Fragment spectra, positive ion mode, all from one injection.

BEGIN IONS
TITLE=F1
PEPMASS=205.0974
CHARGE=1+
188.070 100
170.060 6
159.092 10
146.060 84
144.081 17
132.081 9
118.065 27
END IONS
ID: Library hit: Tryptophan; C11H12N2O2; [M+H]+; NC(Cc1c[nH]c2ccccc12)C(=O)O. The isomer O=C(O)CNCc1c[nH]c2ccccc12 fits about as well. Belongs to Organoheterocyclic compounds > Indoles and derivatives. Elutes at 130 s.
Annotated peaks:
  188.070 = C11H10NO2+ (loss of NH3)
  170.060 = C11H8NO+ (loss of H2O + NH3)
  159.092 = C10H11N2+ (loss of CH2O2)
  146.060 = C9H8NO+ (loss of C2H5NO)
  144.081 = C10H10N+ (loss of CH3NO2)
  132.081 = C9H10N+ (loss of C2H3NO2)
  118.065 = C8H8N+ (loss of C3H5NO2)

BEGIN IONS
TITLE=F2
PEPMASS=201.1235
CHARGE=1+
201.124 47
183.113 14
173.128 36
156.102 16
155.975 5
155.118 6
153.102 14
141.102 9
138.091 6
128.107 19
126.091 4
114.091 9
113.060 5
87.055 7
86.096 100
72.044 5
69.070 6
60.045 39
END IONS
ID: Ion formula C9H17N2O3+; adduct and structure open. Class: Carboxylic acids and derivatives. Possibly formed in the source. (p = 1.00). Elutes at 132 s.
Annotated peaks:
  201.124 = C9H17N2O3+ (precursor)
  183.113 = C9H15N2O2+ (loss of H2O)
  173.128 = C8H17N2O2+ (loss of CO)
  156.102 = C8H14NO2+ (loss of CH3NO)
  155.118 = C8H15N2O+ (loss of CH2O2)
  153.102 = C8H13N2O+ (loss of CH4O2)
  141.102 = C7H13N2O+ (loss of C2H4O2)
  138.091 = C8H12NO+ (loss of CH5NO2)
  128.107 = C7H14NO+ (loss of C2H3NO2)
  126.091 = C7H12NO+ (loss of C2H5NO2)
  114.091 = C6H12NO+ (loss of C3H5NO2)
  113.060 = C6H9O2+ (loss of C3H8N2O)
  87.055 = C3H7N2O+ (loss of C6H10O2)
  86.096 = C5H12N+ (loss of C4H5NO3)
  72.044 = C3H6NO+ (loss of C6H11NO2)
  69.070 = C5H9+ (loss of C4H8N2O3)
  60.045 = C2H6NO+ (loss of C7H11NO2)

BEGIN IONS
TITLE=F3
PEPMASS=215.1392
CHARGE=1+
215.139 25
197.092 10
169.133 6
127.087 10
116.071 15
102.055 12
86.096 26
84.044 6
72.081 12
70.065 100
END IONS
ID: C10H18N2O3, [M+H]+: H-Pro-Val-OH or an isomer (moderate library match). N1CCCC1C(=O)NC(C(=O)O)C(C)C. Compound class: Carboxylic acids and derivatives. Elutes at 129 s.
Annotated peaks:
  215.139 = C10H19N2O3+ (precursor)
  169.133 = C9H17N2O+ (loss of CH2O2)
  116.071 = C5H10NO2+ (loss of C5H9NO)
  86.096 = C5H12N+ (loss of C5H7NO3)
  84.044 = C4H6NO+ (loss of C6H13NO2)
  72.081 = C4H10N+ (loss of C6H9NO3)
  70.065 = C4H8N+ (loss of C6H11NO3)

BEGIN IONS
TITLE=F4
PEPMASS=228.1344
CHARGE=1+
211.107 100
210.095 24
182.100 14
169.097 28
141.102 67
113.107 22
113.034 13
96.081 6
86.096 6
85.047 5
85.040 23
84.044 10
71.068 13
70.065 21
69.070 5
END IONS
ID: Ion C10H18N3O3+, likely [M+H]+ of C10H17N3O3; structure open. Class: Carboxylic acids and derivatives. (p = 0.86). Elutes at 133 s.
Chance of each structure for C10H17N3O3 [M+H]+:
  Cordycedipeptide A, CCC(C)C1NC(=O)C(CC(N)=O)NC1=O (14%)
  CC(C)CC1NC(=O)C(CC(N)=O)NC1=O (10%)
  something else (76%)
Annotated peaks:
  211.107 = C10H15N2O3+ (loss of NH3)
  169.097 = C8H13N2O2+ (loss of C2H5NO)
  141.102 = C7H13N2O+ (loss of C3H5NO2)
  113.107 = C6H13N2+ (loss of C4H5NO3)
  113.034 = C4H5N2O2+ (loss of C6H13NO)
  96.081 = C6H10N+ (loss of C4H8N2O3)
  86.096 = C5H12N+ (loss of C5H6N2O3)
  85.040 = C3H5N2O+ (loss of C7H13NO2)
  84.044 = C4H6NO+ (loss of C6H12N2O2)
  70.065 = C4H8N+ (loss of C6H10N2O3)
  69.070 = C5H9+ (loss of C5H9N3O3)

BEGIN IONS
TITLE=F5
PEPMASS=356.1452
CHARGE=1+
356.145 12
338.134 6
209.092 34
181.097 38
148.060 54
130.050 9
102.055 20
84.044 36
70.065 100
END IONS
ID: Ion C15H22N3O7+, likely [M+H]+ of C15H21N3O7; structure open. Class: Polypeptides. (p = 0.93). Elutes at 131 s.
Chance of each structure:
  O=C(O)CCC(NC(=O)C1CCCN1C(=O)C1CCC(=O)N1)C(=O)O as [M+H]+ (in silico) (18%)
  Glu-Pro-Glu, NC(CCC(=O)O)C(=O)N1CCCC1C(=O)NC(CCC(=O)O)C(=O)O as [M+H-H2O]+ (4%)
  something else (78%)
Annotated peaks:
  356.145 = C15H22N3O7+ (precursor)
  338.134 = C15H20N3O6+ (loss of H2O)
  209.092 = C10H13N2O3+ (loss of C5H9NO4)
  181.097 = C9H13N2O2+ (loss of C6H9NO5)
  148.060 = C5H10NO4+
  130.050 = C5H8NO3+
  102.055 = C4H8NO2+
  84.044 = C4H6NO+
  70.065 = C4H8N+

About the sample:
Source: Pseudomonas aeruginosa
Mass spectrometer: Q Exactive
Medium: Lysogeny Broth (LB)
Health: cystic fibrosis clinical isolate
Material: culture
Extract: ethanol
Strain: isolate VVP8
Dataset: P aeruginosa specialized metabolome
